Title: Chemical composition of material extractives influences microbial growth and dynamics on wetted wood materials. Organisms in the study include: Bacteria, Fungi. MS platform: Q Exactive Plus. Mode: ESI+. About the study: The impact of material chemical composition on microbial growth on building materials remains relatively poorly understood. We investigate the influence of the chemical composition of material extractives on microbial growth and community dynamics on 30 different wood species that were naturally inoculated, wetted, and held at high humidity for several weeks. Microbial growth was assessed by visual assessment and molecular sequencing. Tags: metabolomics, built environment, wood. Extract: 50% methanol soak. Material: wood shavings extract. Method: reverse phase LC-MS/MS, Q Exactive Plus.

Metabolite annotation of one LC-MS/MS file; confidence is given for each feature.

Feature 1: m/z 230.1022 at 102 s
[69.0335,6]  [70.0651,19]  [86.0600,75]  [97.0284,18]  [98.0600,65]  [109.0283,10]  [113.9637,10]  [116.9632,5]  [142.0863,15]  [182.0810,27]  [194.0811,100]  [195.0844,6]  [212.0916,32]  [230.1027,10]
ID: The ion is C10H16NO5+.
Candidates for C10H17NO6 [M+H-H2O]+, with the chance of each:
- 1-[(2,3,4,5-tetrahydroxyoxan-2-yl)methyl]pyrrolidin-2-one, O=C1CCCN1CC1(O)OCC(O)C(O)C1O: 0.21
- O=C1CCCN1CC1(O)OC(CO)C(O)C1O (in silico): 0.08
- other: 0.71
Assigned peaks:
- 230.1027: precursor
- 212.0916: C10H14NO4+ loss of H2O
- 194.0811: C10H12NO3+ loss of 2 H2O
- 182.0810: C9H12NO3+ loss of CH4O2
- 142.0863: C7H12NO2+ loss of C3H4O3
- 109.0283: C6H5O2+ loss of C4H11NO3
- 98.0600: C5H8NO+ loss of C5H8O4
- 97.0284: C5H5O2+ loss of C5H11NO3
- 86.0600: C4H8NO+ loss of C6H8O4
- 70.0651: C4H8N+ loss of C6H8O5
- 69.0335: C4H5O+ loss of C6H11NO4

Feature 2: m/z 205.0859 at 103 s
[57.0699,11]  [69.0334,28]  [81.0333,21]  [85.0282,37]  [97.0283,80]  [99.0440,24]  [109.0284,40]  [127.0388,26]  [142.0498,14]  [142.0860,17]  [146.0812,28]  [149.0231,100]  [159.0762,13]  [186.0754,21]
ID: The ion is C12H13O3+.
Assigned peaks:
- 149.0231: C8H5O3+ loss of C4H8
- 127.0388: C6H7O3+ loss of C6H6
- 109.0284: C6H5O2+ loss of C6H8O
- 99.0440: C5H7O2+ loss of C7H6O
- 97.0283: C5H5O2+ loss of C7H8O
- 85.0282: C4H5O2+ loss of C8H8O
- 81.0333: C5H5O+ loss of C7H8O2
- 69.0334: C4H5O+ loss of C8H8O2
- 57.0699: C4H9+ loss of C8H4O3

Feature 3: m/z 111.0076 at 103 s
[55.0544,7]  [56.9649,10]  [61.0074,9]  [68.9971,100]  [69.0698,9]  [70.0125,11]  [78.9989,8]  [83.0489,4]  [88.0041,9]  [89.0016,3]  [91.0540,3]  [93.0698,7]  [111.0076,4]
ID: The ion is C5H3O3+. May be an in-source fragment.
Assigned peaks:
- 111.0076: precursor
- 68.9971: C3HO2+ loss of C2H2O

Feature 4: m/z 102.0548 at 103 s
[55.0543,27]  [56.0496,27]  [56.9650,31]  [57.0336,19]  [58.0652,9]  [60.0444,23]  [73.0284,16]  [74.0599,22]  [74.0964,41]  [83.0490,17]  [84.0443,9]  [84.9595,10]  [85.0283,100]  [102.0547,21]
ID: The ion is C4H8NO2+.
Assigned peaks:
- 102.0547: precursor
- 85.0283: C4H5O2+ loss of NH3
- 84.0443: C4H6NO+ loss of H2O
- 74.0599: C3H8NO+ loss of CO
- 73.0284: C3H5O2+ loss of CH3N
- 60.0444: C2H6NO+ loss of C2H2O
- 58.0652: C3H8N+ loss of CO2
- 57.0336: C3H5O+ loss of CH3NO
- 56.0496: C3H6N+ loss of CH2O2

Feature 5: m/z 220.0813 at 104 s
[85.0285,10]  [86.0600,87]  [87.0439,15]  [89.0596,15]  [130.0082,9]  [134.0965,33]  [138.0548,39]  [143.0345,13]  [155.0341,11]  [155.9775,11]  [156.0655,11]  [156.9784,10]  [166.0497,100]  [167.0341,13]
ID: Likely formula C8H13NO6 ([M+H]+, ion C8H14NO6+).
Assigned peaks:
- 167.0341: C8H7O4+ loss of 2 H2O + NH3
- 166.0497: C8H8NO3+ loss of 3 H2O
- 156.0655: C7H10NO3+ loss of CH2O2 + H2O
- 155.0341: C7H7O4+ loss of CH7NO2
- 143.0345: C6H7O4+ loss of C2H7NO2
- 138.0548: C7H8NO2+ loss of CH6O4
- 89.0596: C4H9O2+ loss of C4H5NO4
- 87.0439: C4H7O2+ loss of C4H7NO4
- 86.0600: C4H8NO+ loss of C4H6O5
- 85.0285: C4H5O2+ loss of C4H9NO4

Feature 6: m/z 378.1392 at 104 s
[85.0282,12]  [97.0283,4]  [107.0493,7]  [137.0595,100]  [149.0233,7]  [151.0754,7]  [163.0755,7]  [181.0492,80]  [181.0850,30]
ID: Likely formula C15H20O10 ([M+NH4]+, ion C15H24NO10+).
Assigned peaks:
- 181.0850: C10H13O3+ loss of C5H11NO7
- 181.0492: C9H9O4+ loss of C6H15NO6
- 163.0755: C10H11O2+
- 151.0754: C9H11O2+
- 149.0233: C8H5O3+
- 137.0595: C8H9O2+
- 107.0493: C7H7O+
- 85.0282: C4H5O2+

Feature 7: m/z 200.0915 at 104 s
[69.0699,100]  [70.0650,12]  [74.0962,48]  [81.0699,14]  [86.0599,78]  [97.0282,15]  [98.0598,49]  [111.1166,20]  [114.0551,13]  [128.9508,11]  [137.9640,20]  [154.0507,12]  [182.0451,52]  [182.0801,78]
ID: The ion is C9H14NO4+.
Assigned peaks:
- 182.0801: C9H12NO3+ loss of H2O
- 114.0551: C5H8NO2+ loss of C4H6O2
- 98.0598: C5H8NO+ loss of C4H6O3
- 97.0282: C5H5O2+ loss of C4H9NO2
- 86.0599: C4H8NO+ loss of C5H6O3
- 81.0699: C6H9+ loss of C3H5NO4
- 70.0650: C4H8N+ loss of C5H6O4
- 69.0699: C5H9+ loss of C4H5NO4

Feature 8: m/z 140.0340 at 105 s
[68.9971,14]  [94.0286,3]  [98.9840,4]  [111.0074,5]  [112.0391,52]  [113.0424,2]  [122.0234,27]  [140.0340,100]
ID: Likely formula C6H5NO3 ([M+H]+, ion C6H6NO3+).
Candidates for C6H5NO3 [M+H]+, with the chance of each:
- 5-Hydroxypicolinic acid, O=C(O)c1ccc(O)cn1: 0.16
- 2-oxo-3H-pyridine-6-carboxylic acid, O=C1CC=CC(C(=O)O)=N1: 0.03
- other: 0.81
Assigned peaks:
- 140.0340: precursor
- 122.0234: C6H4NO2+ loss of H2O
- 112.0391: C5H6NO2+ loss of CO
- 111.0074: C5H3O3+ loss of CH3N
- 94.0286: C5H4NO+ loss of CH2O2
- 68.9971: C3HO2+ loss of C3H5NO

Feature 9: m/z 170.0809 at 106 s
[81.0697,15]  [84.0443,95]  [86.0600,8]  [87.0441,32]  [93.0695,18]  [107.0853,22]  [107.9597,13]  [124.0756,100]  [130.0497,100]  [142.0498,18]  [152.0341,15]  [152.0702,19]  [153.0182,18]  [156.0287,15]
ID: Likely formula C8H11NO3 ([M+H]+, ion C8H12NO3+).
Assigned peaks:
- 152.0702: C8H10NO2+ loss of H2O
- 142.0498: C6H8NO3+ loss of C2H4
- 130.0497: C5H8NO3+ loss of C3H4
- 124.0756: C7H10NO+ loss of CH2O2
- 93.0695: C7H9+ loss of CH3NO3
- 87.0441: C4H7O2+ loss of C4H5NO
- 86.0600: C4H8NO+ loss of C4H4O2
- 84.0443: C4H6NO+ loss of C4H6O2
- 81.0697: C6H9+ loss of C2H3NO3

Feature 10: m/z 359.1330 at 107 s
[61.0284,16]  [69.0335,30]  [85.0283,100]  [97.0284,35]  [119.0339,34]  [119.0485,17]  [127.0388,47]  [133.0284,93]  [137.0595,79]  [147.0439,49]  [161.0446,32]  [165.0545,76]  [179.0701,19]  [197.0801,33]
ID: Formula C16H22O9 ([M+H]+), rings plus double bonds: 6. No structure assigned.
Assigned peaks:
- 197.0801: C10H13O4+ loss of C6H10O5
- 179.0701: C10H11O3+ loss of C6H12O6
- 165.0545: C9H9O3+ loss of C7H14O6
- 161.0446: C6H9O5+ loss of C10H14O4
- 147.0439: C9H7O2+
- 137.0595: C8H9O2+
- 133.0284: C8H5O2+
- 127.0388: C6H7O3+
- 119.0485: C8H7O+
- 119.0339: C4H7O4+
- 97.0284: C5H5O2+
- 85.0283: C4H5O2+
- 69.0335: C4H5O+
- 61.0284: C2H5O2+

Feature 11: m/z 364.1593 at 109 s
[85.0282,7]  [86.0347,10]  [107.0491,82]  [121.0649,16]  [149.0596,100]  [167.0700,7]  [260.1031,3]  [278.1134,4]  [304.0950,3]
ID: Likely formula C15H22O9 ([M+NH4]+, ion C15H26NO9+).
Assigned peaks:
- 167.0700: C9H11O3+ loss of C6H15NO6
- 149.0596: C9H9O2+
- 121.0649: C8H9O+
- 107.0491: C7H7O+
- 85.0282: C4H5O2+

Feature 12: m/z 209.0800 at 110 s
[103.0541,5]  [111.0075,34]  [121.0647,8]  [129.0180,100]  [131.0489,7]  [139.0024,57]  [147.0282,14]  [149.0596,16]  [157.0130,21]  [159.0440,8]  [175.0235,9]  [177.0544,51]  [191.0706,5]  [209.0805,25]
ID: The ion is C11H13O4+.
Assigned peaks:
- 209.0805: precursor
- 191.0706: C11H11O3+ loss of H2O
- 177.0544: C10H9O3+ loss of CH4O
- 159.0440: C10H7O2+ loss of CH6O2
- 149.0596: C9H9O2+ loss of C2H4O2
- 131.0489: C9H7O+ loss of C2H6O3
- 129.0180: C5H5O4+ loss of C6H8
- 121.0647: C8H9O+ loss of C3H4O3
- 111.0075: C5H3O3+ loss of C6H10O
- 103.0541: C8H7+ loss of C3H6O4

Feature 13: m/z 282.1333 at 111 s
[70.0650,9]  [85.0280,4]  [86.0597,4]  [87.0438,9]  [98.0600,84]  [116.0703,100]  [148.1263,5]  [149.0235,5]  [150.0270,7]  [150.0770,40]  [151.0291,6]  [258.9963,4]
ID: Likely formula C14H19NO5 ([M+H]+, ion C14H20NO5+). Likely class: Carboxylic acids and derivatives.
Assigned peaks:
- 149.0235: C8H5O3+ loss of C6H15NO2
- 116.0703: C5H10NO2+ loss of C9H10O3
- 98.0600: C5H8NO+ loss of C9H12O4
- 87.0438: C4H7O2+ loss of C10H13NO3
- 86.0597: C4H8NO+ loss of C10H12O4
- 70.0650: C4H8N+

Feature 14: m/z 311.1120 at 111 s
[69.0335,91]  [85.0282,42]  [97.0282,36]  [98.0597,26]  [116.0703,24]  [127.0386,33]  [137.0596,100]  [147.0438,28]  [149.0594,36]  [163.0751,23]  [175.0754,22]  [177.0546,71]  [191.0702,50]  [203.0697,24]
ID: The ion is C15H19O7+.
Assigned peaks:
- 203.0697: C12H11O3+ loss of C3H8O4
- 191.0702: C11H11O3+ loss of C4H8O4
- 177.0546: C10H9O3+ loss of C5H10O4
- 175.0754: C11H11O2+ loss of C4H8O5
- 163.0751: C10H11O2+ loss of C5H8O5
- 149.0594: C9H9O2+ loss of C6H10O5
- 147.0438: C9H7O2+ loss of C6H12O5
- 137.0596: C8H9O2+ loss of C7H10O5
- 127.0386: C6H7O3+ loss of C9H12O4
- 97.0282: C5H5O2+
- 85.0282: C4H5O2+
- 69.0335: C4H5O+

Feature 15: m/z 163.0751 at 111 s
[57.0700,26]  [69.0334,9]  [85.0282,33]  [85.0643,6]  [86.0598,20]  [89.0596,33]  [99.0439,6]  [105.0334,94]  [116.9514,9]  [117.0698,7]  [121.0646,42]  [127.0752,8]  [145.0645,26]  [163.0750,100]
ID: The ion is C10H11O2+. Likely class: Organooxygen compounds. May be an in-source fragment.
Assigned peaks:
- 163.0750: precursor
- 145.0645: C10H9O+ loss of H2O
- 121.0646: C8H9O+ loss of C2H2O
- 117.0698: C9H9+ loss of CH2O2
- 105.0334: C7H5O+ loss of C3H6O
- 99.0439: C5H7O2+ loss of C5H4
- 85.0282: C4H5O2+ loss of C6H6
- 69.0334: C4H5O+ loss of C6H6O

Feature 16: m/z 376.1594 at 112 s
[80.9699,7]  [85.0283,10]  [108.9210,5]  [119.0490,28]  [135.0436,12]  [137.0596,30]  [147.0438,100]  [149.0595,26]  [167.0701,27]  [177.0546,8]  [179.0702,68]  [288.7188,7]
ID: Likely formula C16H22O9 ([M+NH4]+, ion C16H26NO9+).
Candidates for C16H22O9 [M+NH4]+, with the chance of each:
- COc1cc(C2OC3OC(CO)C(O)C(O)C3OC2CO)ccc1O: 0.04
- COc1cc(C2OC2CO)ccc1OC1OC(CO)C(O)C(O)C1O (in silico): 0.04
- COc1cc(C2OC3C(OC2CO)OC(CO)C(O)C3O)ccc1O: 0.03
- other: 0.89
Assigned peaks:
- 179.0702: C10H11O3+ loss of C6H15NO6
- 177.0546: C10H9O3+ loss of C6H17NO6
- 167.0701: C9H11O3+
- 149.0595: C9H9O2+
- 147.0438: C9H7O2+
- 137.0596: C8H9O2+
- 135.0436: C8H7O2+
- 119.0490: C8H7O+
- 85.0283: C4H5O2+

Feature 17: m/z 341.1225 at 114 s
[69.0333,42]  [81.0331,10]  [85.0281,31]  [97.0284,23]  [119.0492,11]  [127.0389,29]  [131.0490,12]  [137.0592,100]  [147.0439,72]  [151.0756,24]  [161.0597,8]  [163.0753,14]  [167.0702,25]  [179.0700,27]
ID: The ion is C16H21O8+.
Assigned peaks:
- 179.0700: C10H11O3+ loss of C6H10O5
- 167.0702: C9H11O3+ loss of C7H10O5
- 163.0753: C10H11O2+ loss of C6H10O6
- 161.0597: C10H9O2+ loss of C6H12O6
- 151.0756: C9H11O2+ loss of C7H10O6
- 147.0439: C9H7O2+ loss of C7H14O6
- 137.0592: C8H9O2+
- 131.0490: C9H7O+
- 127.0389: C6H7O3+
- 119.0492: C8H7O+
- 97.0284: C5H5O2+
- 85.0281: C4H5O2+
- 81.0331: C5H5O+
- 69.0333: C4H5O+

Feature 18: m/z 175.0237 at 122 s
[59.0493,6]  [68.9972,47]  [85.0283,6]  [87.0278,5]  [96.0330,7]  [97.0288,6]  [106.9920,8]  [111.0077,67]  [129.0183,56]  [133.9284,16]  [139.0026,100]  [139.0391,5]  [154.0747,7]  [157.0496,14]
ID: The ion is C6H7O6+. Likely class: Carboxylic acids and derivatives.
Assigned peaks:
- 129.0183: C5H5O4+ loss of CH2O2
- 111.0077: C5H3O3+ loss of CH2O2 + H2O
- 97.0288: C5H5O2+ loss of CH2O4
- 85.0283: C4H5O2+ loss of C2H2O4
- 68.9972: C3HO2+ loss of C3H6O4
- 59.0493: C3H7O+ loss of C3O5

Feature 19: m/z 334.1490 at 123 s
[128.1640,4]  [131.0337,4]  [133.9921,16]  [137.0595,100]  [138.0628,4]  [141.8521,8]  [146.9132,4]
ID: Unknown.

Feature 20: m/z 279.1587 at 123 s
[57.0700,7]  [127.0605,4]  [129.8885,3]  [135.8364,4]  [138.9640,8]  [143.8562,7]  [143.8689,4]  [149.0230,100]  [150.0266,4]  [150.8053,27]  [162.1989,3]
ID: Likely formula C16H22O4 ([M+H]+, ion C16H23O4+). Likely class: Benzene and substituted derivatives.
Candidates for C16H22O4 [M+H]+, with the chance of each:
- Dibutyl phthalate, CCCCOC(=O)c1ccccc1C(=O)OCCCC: 0.43
- Diisobutyl phthalate, CC(C)COC(=O)c1ccccc1C(=O)OCC(C)C: 0.07
- MEHP, CCCCC(CC)COC(=O)c1ccccc1C(=O)O: 0.04
- Octyl hydrogen phthalate, CCCCCCCCOC(=O)c1ccccc1C(=O)O: 0.03
- other: 0.43
Assigned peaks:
- 149.0230: C8H5O3+ loss of C8H18O
- 57.0700: C4H9+
